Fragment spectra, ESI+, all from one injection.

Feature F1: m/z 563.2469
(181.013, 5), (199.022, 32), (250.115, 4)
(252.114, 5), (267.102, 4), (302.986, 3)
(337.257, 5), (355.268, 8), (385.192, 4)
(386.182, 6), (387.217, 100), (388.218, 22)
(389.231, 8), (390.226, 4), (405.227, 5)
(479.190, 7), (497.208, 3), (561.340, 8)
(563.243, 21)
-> Ion C27H40NaO11+, likely [M+Na]+ of C27H40O11; structure open. Estimated probability 0.95. Retention time: 4.1 min.
Structure candidates for C27H40O11 [M+Na]+, most likely first: Tetrahydroaldosterone-3-glucuronide, CC12CCC(OC3OC(C(=O)O)C(O)C(O)C3O)CC1CCC1C2C2CC3(C(O)O2)C(C(=O)CO)CCC13: 0.16; CC12CCC(O)CC1CCC1C2C(=O)CC2(C)C1CCC2(O)C(=O)COC1OC(C(=O)O)C(O)C(O)C1O: 0.12; other: 0.72
Assigned peaks: 479.190: C22H32NaO10+; 405.227: C21H34NaO6+; 389.231: C21H34NaO5+; 387.217: C21H32NaO5+; 199.022: C6H8NaO6+

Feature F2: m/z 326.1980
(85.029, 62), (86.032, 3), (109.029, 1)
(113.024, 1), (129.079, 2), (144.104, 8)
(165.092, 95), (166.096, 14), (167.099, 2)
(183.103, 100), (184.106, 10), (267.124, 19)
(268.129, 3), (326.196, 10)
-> CAR 10:3;O, C17H27NO5, [M+H]+; acylcarnitine by its class-specific fragments. Retention time: 4.3 min.
Assigned peaks: 326.196: C17H28NO5+ (precursor); 267.124: C14H19O5+; 183.103: C10H15O3+; 165.092: C10H13O2+; 144.104: C7H14NO2+; 85.029: C4H5O2+

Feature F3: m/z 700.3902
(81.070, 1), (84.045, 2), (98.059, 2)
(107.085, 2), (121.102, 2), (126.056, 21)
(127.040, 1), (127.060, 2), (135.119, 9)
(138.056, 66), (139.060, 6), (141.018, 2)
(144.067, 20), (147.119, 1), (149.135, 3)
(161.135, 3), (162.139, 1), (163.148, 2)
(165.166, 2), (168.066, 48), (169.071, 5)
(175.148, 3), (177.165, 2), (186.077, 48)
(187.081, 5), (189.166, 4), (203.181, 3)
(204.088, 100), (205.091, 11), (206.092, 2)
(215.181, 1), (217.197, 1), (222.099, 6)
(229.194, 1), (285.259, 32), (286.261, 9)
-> The ion is C35H58NO13+. Likely class: Steroids and steroid derivatives. Estimated probability 0.92. Retention time: 4.3 min.
Assigned peaks: 285.259: C21H33+; 222.099: C8H16NO6+; 204.088: C8H14NO5+; 189.166: C14H21+; 186.077: C8H12NO4+; 168.066: C8H10NO3+; 144.067: C6H10NO3+; 138.056: C7H8NO2+; 135.119: C10H15+; 126.056: C6H8NO2+

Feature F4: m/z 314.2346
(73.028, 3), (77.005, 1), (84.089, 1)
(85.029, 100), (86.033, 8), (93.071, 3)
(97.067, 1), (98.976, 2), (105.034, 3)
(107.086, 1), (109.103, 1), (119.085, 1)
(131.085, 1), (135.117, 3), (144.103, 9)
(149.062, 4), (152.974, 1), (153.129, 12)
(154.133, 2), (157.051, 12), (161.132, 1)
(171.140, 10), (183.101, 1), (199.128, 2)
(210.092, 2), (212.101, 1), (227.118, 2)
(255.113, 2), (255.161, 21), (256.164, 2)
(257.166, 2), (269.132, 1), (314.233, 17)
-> Lipid: CAR 10:1 (C17H31NO4, [M+H]+). Double-bond position and branching are not determined. Retention time: 4.6 min.
Assigned peaks: 314.233: C17H32NO4+ (precursor); 255.161: C14H23O4+; 171.140: C10H19O2+; 157.051: C7H9O4+; 153.129: C10H17O+; 144.103: C7H14NO2+; 85.029: C4H5O2+

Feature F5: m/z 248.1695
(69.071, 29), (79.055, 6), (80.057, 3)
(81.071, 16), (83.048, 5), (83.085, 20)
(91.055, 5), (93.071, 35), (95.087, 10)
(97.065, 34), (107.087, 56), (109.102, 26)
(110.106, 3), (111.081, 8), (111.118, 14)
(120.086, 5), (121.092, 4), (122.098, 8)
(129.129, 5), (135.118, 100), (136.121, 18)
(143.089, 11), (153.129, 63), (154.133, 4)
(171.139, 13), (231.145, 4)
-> The ion is C12H26NO2S+. This ion alone may not settle the call. Estimated probability 0.95. Retention time: 4.4 min.
Assigned peaks: 171.139: C10H19O2+; 153.129: C10H17O+; 143.089: C8H15S+; 135.118: C10H15+; 129.129: C8H17O+; 111.118: C8H15+; 111.081: C7H11O+; 109.102: C8H13+; 107.087: C8H11+; 97.065: C6H9O+; 95.087: C7H11+; 93.071: C7H9+; 91.055: C7H7+; 83.085: C6H11+; 81.071: C6H9+; 79.055: C6H7+; 69.071: C5H9+

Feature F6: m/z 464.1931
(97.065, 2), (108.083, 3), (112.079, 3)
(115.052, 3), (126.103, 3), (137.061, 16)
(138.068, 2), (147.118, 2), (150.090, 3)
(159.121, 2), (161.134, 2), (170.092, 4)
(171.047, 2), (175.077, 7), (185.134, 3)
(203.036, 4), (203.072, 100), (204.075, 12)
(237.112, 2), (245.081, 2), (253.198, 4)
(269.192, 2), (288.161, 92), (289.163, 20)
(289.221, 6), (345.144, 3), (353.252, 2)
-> Ion C23H30NO9+, likely [M+H]+ of C23H29NO9; structure open. Likely class: Organooxygen compounds. Estimated probability 0.95. Retention time: 4.0 min.
Structure candidates for C23H29NO9 [M+H]+, most likely first: COc1cc(C=CC=CC(=O)N2CCCCC2)ccc1OC1OC(C(=O)O)C(O)C(O)C1O (in silico): 0.21; COc1ccc(C=CC=CC(=O)N2CCCCC2)cc1OC1OC(C(=O)O)C(O)C(O)C1O (in silico): 0.03; other: 0.76
Assigned peaks: 288.161: C17H22NO3+; 203.072: C12H11O3+; 203.036: C11H7O4+; 175.077: C11H11O2+; 137.061: C8H9O2+

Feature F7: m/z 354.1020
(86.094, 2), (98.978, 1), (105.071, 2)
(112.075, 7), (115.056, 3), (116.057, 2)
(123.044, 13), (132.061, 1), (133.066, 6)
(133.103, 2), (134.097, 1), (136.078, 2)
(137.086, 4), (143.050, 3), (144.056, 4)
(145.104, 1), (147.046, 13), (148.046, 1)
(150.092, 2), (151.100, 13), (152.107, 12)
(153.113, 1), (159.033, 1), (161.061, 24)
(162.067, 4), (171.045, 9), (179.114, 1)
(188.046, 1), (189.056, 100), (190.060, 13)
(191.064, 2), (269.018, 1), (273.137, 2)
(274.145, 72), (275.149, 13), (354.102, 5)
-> Ion C16H20NO6S+, likely [M+H]+ of C16H19NO6S; structure open. Estimated probability 1.00. Retention time: 4.1 min.
Structure candidates for C16H19NO6S [M+H]+, most likely first: O=C(C=CC=Cc1ccc(O)c(OS(=O)(=O)O)c1)N1CCCCC1 (in silico): 0.08; O=C(C=CC=Cc1ccc(OS(=O)(=O)O)c(O)c1)N1CCCCC1 (in silico): 0.07; other: 0.85
Assigned peaks: 354.102: C16H20NO6S+ (precursor); 274.145: C16H20NO3+; 189.056: C11H9O3+; 171.045: C11H7O2+; 161.061: C10H9O2+; 152.107: C9H14NO+; 151.100: C9H13NO+•; 147.046: C9H7O2+; 133.066: C9H9O+; 123.044: C7H7O2+

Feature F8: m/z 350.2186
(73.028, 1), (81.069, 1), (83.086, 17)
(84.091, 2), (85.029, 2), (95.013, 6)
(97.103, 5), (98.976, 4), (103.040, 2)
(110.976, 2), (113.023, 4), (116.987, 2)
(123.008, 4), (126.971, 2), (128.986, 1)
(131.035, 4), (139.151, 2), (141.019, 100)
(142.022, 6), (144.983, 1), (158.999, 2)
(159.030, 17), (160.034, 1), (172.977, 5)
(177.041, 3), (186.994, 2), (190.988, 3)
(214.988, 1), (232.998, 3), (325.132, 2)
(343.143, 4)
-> Ion C16H32NO7+, likely [M+NH4]+ of C16H28O7; structure open. Likely class: Organooxygen compounds. Estimated probability 0.97. Retention time: 4.5 min.
Structure candidates for C16H28O7 [M+NH4]+, most likely first: CC1CCC(C(C)C)C(OC2OC(C(=O)O)C(O)C(O)C2O)C1: 0.27; other: 0.73
Assigned peaks: 159.030: C6H7O5+; 141.019: C6H5O4+; 131.035: C5H7O4+; 113.023: C5H5O3+; 97.103: C7H13+; 95.013: C5H3O2+; 83.086: C6H11+

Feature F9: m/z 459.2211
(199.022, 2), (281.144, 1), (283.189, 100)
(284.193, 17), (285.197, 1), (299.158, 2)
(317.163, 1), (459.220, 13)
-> Ion C20H36NaO10+, likely [M+Na]+ of C20H36O10; structure open. Likely class: Fatty Acyls. Estimated probability 0.97. Retention time: 4.5 min.
Assigned peaks: 459.220: C20H36NaO10+ (precursor); 283.189: C14H28NaO4+

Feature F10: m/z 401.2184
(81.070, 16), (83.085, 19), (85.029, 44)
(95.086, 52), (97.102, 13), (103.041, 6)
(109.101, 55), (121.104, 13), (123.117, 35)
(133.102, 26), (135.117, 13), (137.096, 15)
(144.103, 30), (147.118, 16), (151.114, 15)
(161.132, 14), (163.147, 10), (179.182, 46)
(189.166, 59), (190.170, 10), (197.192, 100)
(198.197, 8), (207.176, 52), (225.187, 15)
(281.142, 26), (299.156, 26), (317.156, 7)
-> The ion is C20H33O8+. Estimated probability 0.91. Retention time: 4.5 min.
Assigned peaks: 225.187: C14H25O2+; 207.176: C14H23O+; 197.192: C13H25O+; 189.166: C14H21+; 147.118: C11H15+; 137.096: C9H13O+; 135.117: C10H15+; 133.102: C10H13+; 123.117: C9H15+; 97.102: C7H13+; 95.086: C7H11+; 85.029: C4H5O2+; 81.070: C6H9+

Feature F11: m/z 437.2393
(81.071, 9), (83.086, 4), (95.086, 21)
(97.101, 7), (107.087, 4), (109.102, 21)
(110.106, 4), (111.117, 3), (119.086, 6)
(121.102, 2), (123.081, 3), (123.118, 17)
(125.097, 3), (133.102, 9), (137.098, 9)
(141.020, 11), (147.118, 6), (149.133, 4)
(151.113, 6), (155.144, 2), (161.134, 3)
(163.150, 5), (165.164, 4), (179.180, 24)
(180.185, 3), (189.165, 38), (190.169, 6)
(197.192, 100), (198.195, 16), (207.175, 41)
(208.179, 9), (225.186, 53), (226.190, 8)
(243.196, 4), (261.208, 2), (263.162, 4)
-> Ion C20H37O10+, likely [M+H]+ of C20H36O10; structure open. Likely class: Fatty Acyls. Estimated probability 0.99. Retention time: 4.5 min.
Assigned peaks: 225.186: C14H25O2+; 207.175: C14H23O+; 197.192: C13H25O+; 189.165: C14H21+; 179.180: C13H23+; 163.150: C12H19+; 151.113: C10H15O+; 147.118: C11H15+; 133.102: C10H13+; 123.118: C9H15+; 119.086: C9H11+; 109.102: C8H13+; 107.087: C8H11+; 97.101: C7H13+; 95.086: C7H11+; 83.086: C6H11+; 81.071: C6H9+

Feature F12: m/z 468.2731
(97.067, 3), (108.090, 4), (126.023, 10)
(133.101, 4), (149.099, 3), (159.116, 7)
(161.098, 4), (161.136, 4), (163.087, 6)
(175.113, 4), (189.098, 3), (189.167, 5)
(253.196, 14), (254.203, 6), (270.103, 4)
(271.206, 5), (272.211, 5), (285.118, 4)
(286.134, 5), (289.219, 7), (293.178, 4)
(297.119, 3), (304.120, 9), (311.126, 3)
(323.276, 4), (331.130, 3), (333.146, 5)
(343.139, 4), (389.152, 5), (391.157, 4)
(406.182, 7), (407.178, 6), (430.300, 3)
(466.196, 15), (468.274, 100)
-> No confident match or formula. Retention time: 4.6 min.

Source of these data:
Sample origin: Homo sapiens
Instrument: maXis
Treatment: before probiotic supplement
Material: urine
Method: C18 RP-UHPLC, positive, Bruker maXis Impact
Clinical group: pregnant
Dataset: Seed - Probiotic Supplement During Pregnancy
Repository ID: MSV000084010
